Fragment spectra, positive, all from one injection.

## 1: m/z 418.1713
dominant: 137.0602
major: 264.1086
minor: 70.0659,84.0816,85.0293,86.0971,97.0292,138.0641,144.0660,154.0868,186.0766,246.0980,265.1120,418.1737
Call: Composition C18H28NO10+; not identified further. Observed at 1.1 min.
Peak assignments: 418.1737 = precursor | 264.1086 = C10H18NO7+ | 246.0980 = C10H16NO6+ | 186.0766 = C8H12NO4+ | 154.0868 = C8H12NO2+ | 144.0660 = C6H10NO3+ | 137.0602 = C8H9O2+ | 97.0292 = C5H5O2+ | 86.0971 = C5H12N+ | 85.0293 = C4H5O2+ | 84.0816 = C5H10N+ | 70.0659 = C4H8N+

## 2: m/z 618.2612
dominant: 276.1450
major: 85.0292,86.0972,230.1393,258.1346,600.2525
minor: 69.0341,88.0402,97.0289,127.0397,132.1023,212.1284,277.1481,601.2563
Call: Ion C24H44NO17+, likely [M+H]+ of C24H43NO17; structure open. Observed at 1.5 min.
Peak assignments: 600.2525 = C24H42NO16+ | 276.1450 = C12H22NO6+ | 258.1346 = C12H20NO5+ | 230.1393 = C11H20NO4+ | 212.1284 = C11H18NO3+ | 132.1023 = C6H14NO2+ | 127.0397 = C6H7O3+ | 97.0289 = C5H5O2+ | 88.0402 = C3H6NO2+ | 86.0972 = C5H12N+ | 85.0292 = C4H5O2+ | 69.0341 = C4H5O+

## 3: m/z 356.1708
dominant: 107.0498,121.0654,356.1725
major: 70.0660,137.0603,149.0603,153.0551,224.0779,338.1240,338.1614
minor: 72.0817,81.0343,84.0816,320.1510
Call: Ion C17H26NO7+, likely [M+H]+ of C17H25NO7; structure open. Observed at 1.5 min.
Peak assignments: 356.1725 = precursor | 338.1614 = C17H24NO6+ | 320.1510 = C17H22NO5+ | 224.0779 = C7H14NO7+ | 153.0551 = C8H9O3+ | 149.0603 = C9H9O2+ | 137.0603 = C8H9O2+ | 121.0654 = C8H9O+ | 107.0498 = C7H7O+ | 84.0816 = C5H10N+ | 81.0343 = C5H5O+ | 72.0817 = C4H10N+ | 70.0660 = C4H8N+

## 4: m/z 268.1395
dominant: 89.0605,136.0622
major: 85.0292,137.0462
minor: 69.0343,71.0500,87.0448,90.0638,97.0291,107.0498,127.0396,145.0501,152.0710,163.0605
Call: Ion C10H22NO7+, likely [M+NH4]+ of C10H18O7; structure open. Observed at 1.2 min.
Structure candidates for C10H18O7 [M+NH4]+, most likely first: CC(=O)CCOC1OC(CO)C(O)C(O)C1O (in silico), p=0.05 | 3,4-epoxybutyl-alpha-glucopyranoside, OCC1OC(OCCC2CO2)C(O)C(O)C1O, p=0.04 | CC(=O)C(C)OC1OC(CO)C(O)C(O)C1O (in silico), p=0.03 | other, p=0.88
Peak assignments: 163.0605 = C6H11O5+ | 152.0710 = C8H10NO2+ | 145.0501 = C6H9O4+ | 127.0396 = C6H7O3+ | 107.0498 = C7H7O+ | 97.0291 = C5H5O2+ | 89.0605 = C4H9O2+ | 87.0448 = C4H7O2+ | 85.0292 = C4H5O2+ | 71.0500 = C4H7O+ | 69.0343 = C4H5O+

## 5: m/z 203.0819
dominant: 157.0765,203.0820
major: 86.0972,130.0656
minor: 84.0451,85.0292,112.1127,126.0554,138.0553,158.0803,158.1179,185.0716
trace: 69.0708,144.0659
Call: Composition C11H11N2O2+; not identified further. Observed at 1.5 min.
Structure candidates for C11H10N2O2 [M+H]+, most likely first: Imino-tryptophan, N=C(Cc1c[nH]c2ccccc12)C(=O)O, p=0.07 | 1,2,3,6-tetrahydropyrrolo[3,2-e]indole-2-carboxylic acid, O=C(O)C1Cc2c(ccc3[nH]ccc23)N1, p=0.04 | other, p=0.89
Peak assignments: 203.0820 = precursor | 185.0716 = C11H9N2O+ | 157.0765 = C10H9N2+ | 138.0553 = C7H8NO2+ | 130.0656 = C9H8N+ | 126.0554 = C6H8NO2+ | 85.0292 = C4H5O2+ | 84.0451 = C4H6NO+

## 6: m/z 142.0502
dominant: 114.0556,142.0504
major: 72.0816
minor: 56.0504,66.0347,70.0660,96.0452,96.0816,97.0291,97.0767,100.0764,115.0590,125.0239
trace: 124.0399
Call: Composition C6H8NO3+; not identified further. Observed at 1.2 min.
Peak assignments: 142.0504 = precursor | 125.0239 = C6H5O3+ | 124.0399 = C6H6NO2+ | 114.0556 = C5H8NO2+ | 97.0291 = C5H5O2+ | 96.0452 = C5H6NO+ | 70.0660 = C4H8N+ | 66.0347 = C4H4N+ | 56.0504 = C3H6N+

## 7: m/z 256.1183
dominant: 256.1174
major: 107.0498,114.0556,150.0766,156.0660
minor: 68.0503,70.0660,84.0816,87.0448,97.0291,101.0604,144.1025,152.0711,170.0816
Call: Unassigned. Observed at 1.1 min.

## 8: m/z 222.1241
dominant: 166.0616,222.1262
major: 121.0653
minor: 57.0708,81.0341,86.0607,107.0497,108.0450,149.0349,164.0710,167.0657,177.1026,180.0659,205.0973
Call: Tentative composition C11H16N3O2+. Observed at 1.4 min.
Peak assignments: 222.1262 = precursor | 205.0973 = C11H13N2O2+ | 177.1026 = C10H13N2O+ | 166.0616 = C7H8N3O2+ | 164.0710 = C9H10NO2+ | 149.0349 = C7H5N2O2+ | 121.0653 = C8H9O+ | 108.0450 = C6H6NO+ | 107.0497 = C7H7O+ | 86.0607 = C4H8NO+ | 81.0341 = C5H5O+ | 57.0708 = C4H9+

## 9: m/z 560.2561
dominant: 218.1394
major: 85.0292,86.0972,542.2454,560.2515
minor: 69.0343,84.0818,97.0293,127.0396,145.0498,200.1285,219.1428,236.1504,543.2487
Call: Ion C22H42NO15+, likely [M+H]+ of C22H41NO15; structure open. Class: Organooxygen compounds. Observed at 1.1 min.
Peak assignments: 560.2515 = precursor | 236.1504 = C10H22NO5+ | 218.1394 = C10H20NO4+ | 200.1285 = C10H18NO3+ | 145.0498 = C6H9O4+ | 127.0396 = C6H7O3+ | 97.0293 = C5H5O2+ | 86.0972 = C5H12N+ | 85.0292 = C4H5O2+ | 84.0818 = C5H10N+ | 69.0343 = C4H5O+

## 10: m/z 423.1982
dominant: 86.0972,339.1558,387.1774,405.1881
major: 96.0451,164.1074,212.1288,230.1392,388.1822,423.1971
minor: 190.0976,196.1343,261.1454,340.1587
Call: Ion C17H31N2O10+, likely [M+H]+ of C17H30N2O10; structure open. Class: Carboxylic acids and derivatives. Observed at 1.5 min.
Structure candidates for C17H30N2O10 [M+H]+, most likely first: N-Fructosyl isoleucylglutamate, CCC(C)C(NCC1(O)OCC(O)C(O)C1O)C(=O)NC(CCC(=O)O)C(=O)O, p=0.14 | CC(C)CC(NCC(=O)C(O)C(O)C(O)CO)C(=O)NC(CCC(=O)O)C(=O)O (in silico), p=0.10 | other, p=0.76
Peak assignments: 423.1971 = precursor | 405.1881 = C17H29N2O9+ | 387.1774 = C17H27N2O8+ | 339.1558 = C16H23N2O6+ | 261.1454 = C11H21N2O5+ | 230.1392 = C11H20NO4+ | 212.1288 = C11H18NO3+ | 196.1343 = C11H18NO2+ | 164.1074 = C10H14NO+ | 96.0451 = C5H6NO+ | 86.0972 = C5H12N+

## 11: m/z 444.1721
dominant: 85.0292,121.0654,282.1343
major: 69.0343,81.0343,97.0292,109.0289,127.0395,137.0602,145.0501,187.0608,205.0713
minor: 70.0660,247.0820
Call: Composition C16H30NO13+; not identified further. Observed at 1.3 min.
Peak assignments: 282.1343 = C14H20NO5+ | 247.0820 = C10H15O7+ | 205.0713 = C8H13O6+ | 187.0608 = C8H11O5+ | 145.0501 = C6H9O4+ | 137.0602 = C8H9O2+ | 127.0395 = C6H7O3+ | 121.0654 = C8H9O+ | 109.0289 = C6H5O2+ | 97.0292 = C5H5O2+ | 85.0292 = C4H5O2+ | 81.0343 = C5H5O+ | 69.0343 = C4H5O+

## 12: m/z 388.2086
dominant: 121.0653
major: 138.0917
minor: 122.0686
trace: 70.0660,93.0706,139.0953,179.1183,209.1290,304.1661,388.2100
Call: Tentative composition C17H30N3O7+. This ion alone may not settle the call. Observed at 1.3 min.
Peak assignments: 388.2100 = precursor | 179.1183 = C10H15N2O+ | 138.0917 = C8H12NO+ | 121.0653 = C8H9O+

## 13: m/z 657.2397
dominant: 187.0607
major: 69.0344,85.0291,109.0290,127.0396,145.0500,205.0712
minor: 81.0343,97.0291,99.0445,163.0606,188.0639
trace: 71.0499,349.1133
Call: Composition C30H41O16+; not identified further. Observed at 1.3 min.
Peak assignments: 205.0712 = C8H13O6+ | 187.0607 = C8H11O5+ | 163.0606 = C6H11O5+ | 145.0500 = C6H9O4+ | 127.0396 = C6H7O3+ | 109.0290 = C6H5O2+ | 99.0445 = C5H7O2+ | 97.0291 = C5H5O2+ | 85.0291 = C4H5O2+ | 81.0343 = C5H5O+ | 69.0344 = C4H5O+

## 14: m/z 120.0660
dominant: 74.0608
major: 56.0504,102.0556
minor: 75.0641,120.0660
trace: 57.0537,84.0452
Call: Composition C4H10NO3+; not identified further. Class: Carboxylic acids and derivatives. Possibly formed in the source. Observed at 1.1 min.
Peak assignments: 120.0660 = precursor | 102.0556 = C4H8NO2+ | 84.0452 = C4H6NO+ | 74.0608 = C3H8NO+ | 56.0504 = C3H6N+

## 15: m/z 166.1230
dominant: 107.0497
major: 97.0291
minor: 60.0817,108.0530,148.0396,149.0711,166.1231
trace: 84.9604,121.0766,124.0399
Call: Composition C10H16NO+; not identified further. Observed at 1.3 min.
Peak assignments: 166.1231 = precursor | 107.0497 = C7H7O+ | 60.0817 = C3H10N+

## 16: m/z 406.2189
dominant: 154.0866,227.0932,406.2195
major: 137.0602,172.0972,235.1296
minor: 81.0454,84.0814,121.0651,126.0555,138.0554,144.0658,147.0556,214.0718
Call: The ion is best explained as C17H32N3O8+. Observed at 1.4 min.
Peak assignments: 406.2195 = precursor | 235.1296 = C9H19N2O5+ | 227.0932 = C11H15O5+ | 214.0718 = C9H12NO5+ | 172.0972 = C8H14NO3+ | 154.0866 = C8H12NO2+ | 147.0556 = C8H7N2O+ | 144.0658 = C6H10NO3+ | 138.0554 = C7H8NO2+ | 137.0602 = C8H9O2+ | 126.0555 = C6H8NO2+ | 121.0651 = C8H9O+ | 84.0814 = C5H10N+ | 81.0454 = C4H5N2+

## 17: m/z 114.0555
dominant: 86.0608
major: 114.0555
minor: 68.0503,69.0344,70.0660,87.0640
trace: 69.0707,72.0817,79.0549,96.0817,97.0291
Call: Composition C5H8NO2+; not identified further. Observed at 1.2 min.
Structure candidates, most likely first: Glutarimide, O=C1CCCC(=O)N1 as [M+H]+, p=0.04 | glutaramic acid, NC(=O)CCCC(=O)O as [M+H-H2O]+, p=0.04 | 5-aminolevulinic acid, NCC(=O)CCC(=O)O as [M+H-H2O]+, p=0.03 | other, p=0.89
Peak assignments: 114.0555 = precursor | 86.0608 = C4H8NO+ | 70.0660 = C4H8N+ | 69.0344 = C4H5O+ | 68.0503 = C4H6N+

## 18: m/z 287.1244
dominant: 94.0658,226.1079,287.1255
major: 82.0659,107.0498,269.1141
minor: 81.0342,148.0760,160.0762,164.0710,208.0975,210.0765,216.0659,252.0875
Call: Ion C12H19N2O6+, likely [M+H]+ of C12H18N2O6; structure open. Observed at 1.5 min.
Peak assignments: 287.1255 = precursor | 269.1141 = C12H17N2O5+ | 252.0875 = C12H14NO5+ | 226.1079 = C11H16NO4+ | 216.0659 = C12H10NO3+ | 210.0765 = C10H12NO4+ | 208.0975 = C11H14NO3+ | 164.0710 = C9H10NO2+ | 160.0762 = C10H10NO+ | 148.0760 = C9H10NO+ | 107.0498 = C7H7O+ | 94.0658 = C6H8N+ | 82.0659 = C5H8N+ | 81.0342 = C5H5O+

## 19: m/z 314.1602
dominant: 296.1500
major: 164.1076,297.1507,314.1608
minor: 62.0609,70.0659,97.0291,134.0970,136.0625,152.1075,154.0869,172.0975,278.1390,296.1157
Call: Ion C15H24NO6+, likely [M+H]+ of C15H23NO6; structure open. Observed at 1.2 min.
Peak assignments: 314.1608 = precursor | 296.1500 = C15H22NO5+ | 172.0975 = C8H14NO3+ | 164.1076 = C10H14NO+ | 154.0869 = C8H12NO2+ | 152.1075 = C9H14NO+ | 134.0970 = C9H12N+ | 97.0291 = C5H5O2+ | 70.0659 = C4H8N+ | 62.0609 = C2H8NO+

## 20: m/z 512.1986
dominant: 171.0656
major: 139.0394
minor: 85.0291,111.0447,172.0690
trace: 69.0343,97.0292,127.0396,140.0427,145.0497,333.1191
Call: Ion C20H34NO14+, likely [M+NH4]+ of C20H30O14; structure open. Class: Organooxygen compounds. Observed at 1.1 min.
Peak assignments: 171.0656 = C8H11O4+ | 139.0394 = C7H7O3+ | 111.0447 = C6H7O2+ | 85.0291 = C4H5O2+

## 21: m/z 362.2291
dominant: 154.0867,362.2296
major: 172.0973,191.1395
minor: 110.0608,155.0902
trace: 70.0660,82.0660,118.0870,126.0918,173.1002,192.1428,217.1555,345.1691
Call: Formula only (level 4): C16H31N3O6, [M+H]+. Observed at 1.1 min.
Peak assignments: 362.2296 = precursor | 217.1555 = C10H21N2O3+ | 191.1395 = C8H19N2O3+ | 172.0973 = C8H14NO3+ | 154.0867 = C8H12NO2+ | 126.0918 = C7H12NO+ | 118.0870 = C5H12NO2+ | 110.0608 = C6H8NO+ | 82.0660 = C5H8N+ | 70.0660 = C4H8N+

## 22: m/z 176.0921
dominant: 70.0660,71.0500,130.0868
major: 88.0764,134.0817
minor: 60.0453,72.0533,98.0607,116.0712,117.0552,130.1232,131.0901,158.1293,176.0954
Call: Ion C7H14NO4+, likely [M+H]+ of C7H13NO4; structure open. Observed at 1.1 min.
Structure candidates for C7H13NO4 [M+H]+, most likely first: 5-acetamido-2-hydroxypentanoic acid, CC(=O)NCCCC(O)C(=O)O, p=0.11 | 2-acetamido-5-hydroxypentanoic acid, CC(=O)NC(CCCO)C(=O)O (in silico), p=0.07 | other, p=0.82
Peak assignments: 134.0817 = C5H12NO3+ | 130.0868 = C6H12NO2+ | 117.0552 = C5H9O3+ | 116.0712 = C5H10NO2+ | 98.0607 = C5H8NO+ | 88.0764 = C4H10NO+ | 71.0500 = C4H7O+ | 70.0660 = C4H8N+ | 60.0453 = C2H6NO+

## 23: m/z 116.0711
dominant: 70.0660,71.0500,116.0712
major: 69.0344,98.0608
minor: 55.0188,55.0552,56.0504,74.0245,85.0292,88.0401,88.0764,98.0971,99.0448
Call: Composition C5H10NO2+; not identified further. Possibly formed in the source. Observed at 1.1 min.
Peak assignments: 116.0712 = precursor | 99.0448 = C5H7O2+ | 98.0608 = C5H8NO+ | 88.0764 = C4H10NO+ | 88.0401 = C3H6NO2+ | 85.0292 = C4H5O2+ | 74.0245 = C2H4NO2+ | 71.0500 = C4H7O+ | 70.0660 = C4H8N+ | 69.0344 = C4H5O+ | 56.0504 = C3H6N+ | 55.0552 = C4H7+ | 55.0188 = C3H3O+

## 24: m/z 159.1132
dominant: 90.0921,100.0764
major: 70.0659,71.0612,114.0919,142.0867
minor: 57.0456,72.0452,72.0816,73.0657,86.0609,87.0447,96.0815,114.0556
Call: Ion C7H15N2O2+, likely [M+H]+ of C7H14N2O2; structure open. Observed at 1.3 min.
Peak assignments: 142.0867 = C7H12NO2+ | 114.0919 = C6H12NO+ | 114.0556 = C5H8NO2+ | 100.0764 = C5H10NO+ | 96.0815 = C6H10N+ | 90.0921 = C4H12NO+ | 87.0447 = C4H7O2+ | 86.0609 = C4H8NO+ | 73.0657 = C4H9O+ | 72.0816 = C4H10N+ | 72.0452 = C3H6NO+ | 71.0612 = C3H7N2+ | 70.0659 = C4H8N+ | 57.0456 = C2H5N2+

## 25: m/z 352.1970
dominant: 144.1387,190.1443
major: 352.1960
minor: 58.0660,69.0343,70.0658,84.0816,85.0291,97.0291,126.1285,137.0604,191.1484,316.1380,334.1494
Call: Not annotated. Observed at 1.4 min.

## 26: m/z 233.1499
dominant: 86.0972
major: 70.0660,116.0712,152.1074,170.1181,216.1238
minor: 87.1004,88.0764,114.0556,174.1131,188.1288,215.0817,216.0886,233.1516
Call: Composition C10H21N2O4+; not identified further. Class: Carboxylic acids and derivatives. Observed at 1.2 min.
Peak assignments: 233.1516 = precursor | 216.1238 = C10H18NO4+ | 188.1288 = C9H18NO3+ | 174.1131 = C8H16NO3+ | 170.1181 = C9H16NO2+ | 152.1074 = C9H14NO+ | 116.0712 = C5H10NO2+ | 114.0556 = C5H8NO2+ | 88.0764 = C4H10NO+ | 86.0972 = C5H12N+ | 70.0660 = C4H8N+

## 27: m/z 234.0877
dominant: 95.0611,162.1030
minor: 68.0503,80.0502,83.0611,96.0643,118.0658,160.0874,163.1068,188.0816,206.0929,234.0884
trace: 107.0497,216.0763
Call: Ion C11H12N3O3+, likely [M+H]+ of C11H11N3O3; structure open. Observed at 1.4 min.
Structure candidates for C11H11N3O3 [M+H]+, most likely first: O=Cc1cccn1C(Cc1cnc[nH]1)C(=O)O (in silico), p=0.13 | other, p=0.87
Peak assignments: 234.0884 = precursor | 206.0929 = C10H12N3O2+ | 162.1030 = C9H12N3+ | 160.0874 = C9H10N3+ | 118.0658 = C8H8N+ | 107.0497 = C7H7O+ | 95.0611 = C5H7N2+ | 83.0611 = C4H7N2+ | 80.0502 = C5H6N+ | 68.0503 = C4H6N+

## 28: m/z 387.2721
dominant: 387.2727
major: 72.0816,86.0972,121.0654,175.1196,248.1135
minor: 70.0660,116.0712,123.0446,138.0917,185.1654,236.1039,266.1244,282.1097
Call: Ion C17H35N6O4+, likely [M+H]+ of C17H34N6O4; structure open. Class: Polypeptides. Observed at 1.4 min.
Peak assignments: 387.2727 = precursor | 185.1654 = C10H21N2O+ | 175.1196 = C6H15N4O2+ | 138.0917 = C8H12NO+ | 123.0446 = C7H7O2+ | 121.0654 = C8H9O+ | 116.0712 = C5H10NO2+ | 86.0972 = C5H12N+ | 72.0816 = C4H10N+ | 70.0660 = C4H8N+

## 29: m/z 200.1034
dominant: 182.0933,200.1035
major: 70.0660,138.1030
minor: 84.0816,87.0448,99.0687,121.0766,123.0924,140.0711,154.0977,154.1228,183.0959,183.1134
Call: Composition C8H14N3O3+; not identified further. Observed at 1.1 min.
Peak assignments: 200.1035 = precursor | 182.0933 = C8H12N3O2+ | 154.0977 = C7H12N3O+ | 140.0711 = C7H10NO2+ | 138.1030 = C7H12N3+ | 123.0924 = C7H11N2+ | 121.0766 = C7H9N2+ | 87.0448 = C4H7O2+ | 84.0816 = C5H10N+ | 70.0660 = C4H8N+

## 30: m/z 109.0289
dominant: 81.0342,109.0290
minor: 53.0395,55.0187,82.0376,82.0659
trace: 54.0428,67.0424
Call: Composition C6H5O2+; not identified further. Observed at 1.2 min.
Structure candidates, most likely first: 1,4-benzoquinone, O=C1C=CC(=O)C=C1 as [M+H]+, p=0.27 | 5-Hydroxymethyl-2-furancarboxaldehyde, O=Cc1ccc(CO)o1 as [M+H-H2O]+, p=0.10 | 1,2-Benzoquinone, O=C1C=CC=CC1=O as [M+H]+, p=0.06 | other, p=0.57
Peak assignments: 109.0290 = precursor | 81.0342 = C5H5O+ | 55.0187 = C3H3O+ | 53.0395 = C4H5+

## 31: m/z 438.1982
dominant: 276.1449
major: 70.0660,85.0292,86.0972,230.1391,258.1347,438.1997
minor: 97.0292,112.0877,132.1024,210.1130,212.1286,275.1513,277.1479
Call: Composition C18H32NO11+; not identified further. Observed at 1.2 min.
Structure candidates for C18H33NO12 [M+H-H2O]+, most likely first: CC(C)CC(NCC1(O)OC(CO)C(OC2OC(CO)C(O)C(O)C2O)C1O)C(=O)O, p=0.10 | CC(C)CC(NCC1(O)OCC(O)C(OC2OC(CO)C(O)C(O)C2O)C1O)C(=O)O, p=0.04 | other, p=0.86
Peak assignments: 438.1997 = precursor | 276.1449 = C12H22NO6+ | 275.1513 = C13H23O6+ | 258.1347 = C12H20NO5+ | 230.1391 = C11H20NO4+ | 212.1286 = C11H18NO3+ | 210.1130 = C11H16NO3+ | 132.1024 = C6H14NO2+ | 97.0292 = C5H5O2+ | 86.0972 = C5H12N+ | 85.0292 = C4H5O2+ | 70.0660 = C4H8N+

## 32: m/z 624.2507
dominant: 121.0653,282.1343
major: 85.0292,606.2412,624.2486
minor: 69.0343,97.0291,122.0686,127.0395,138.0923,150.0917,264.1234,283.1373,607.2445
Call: Composition C26H42NO16+; not identified further. Class: Organooxygen compounds. Observed at 1.4 min.
Peak assignments: 624.2486 = precursor | 606.2412 = C26H40NO15+ | 282.1343 = C14H20NO5+ | 264.1234 = C14H18NO4+ | 150.0917 = C9H12NO+ | 138.0923 = C8H12NO+ | 127.0395 = C6H7O3+ | 121.0653 = C8H9O+ | 97.0291 = C5H5O2+ | 85.0292 = C4H5O2+ | 69.0343 = C4H5O+

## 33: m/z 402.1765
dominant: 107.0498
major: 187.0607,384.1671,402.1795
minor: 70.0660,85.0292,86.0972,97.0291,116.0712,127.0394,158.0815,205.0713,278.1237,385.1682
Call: Composition C18H28NO9+; not identified further. Observed at 1.5 min.
Peak assignments: 402.1795 = precursor | 384.1671 = C18H26NO8+ | 205.0713 = C8H13O6+ | 187.0607 = C8H11O5+ | 158.0815 = C7H12NO3+ | 127.0394 = C6H7O3+ | 116.0712 = C5H10NO2+ | 107.0498 = C7H7O+ | 97.0291 = C5H5O2+ | 86.0972 = C5H12N+ | 85.0292 = C4H5O2+ | 70.0660 = C4H8N+

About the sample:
Sample origin: Cyrtopodium glutiniferum
Instrument: Q Exactive Plus
Study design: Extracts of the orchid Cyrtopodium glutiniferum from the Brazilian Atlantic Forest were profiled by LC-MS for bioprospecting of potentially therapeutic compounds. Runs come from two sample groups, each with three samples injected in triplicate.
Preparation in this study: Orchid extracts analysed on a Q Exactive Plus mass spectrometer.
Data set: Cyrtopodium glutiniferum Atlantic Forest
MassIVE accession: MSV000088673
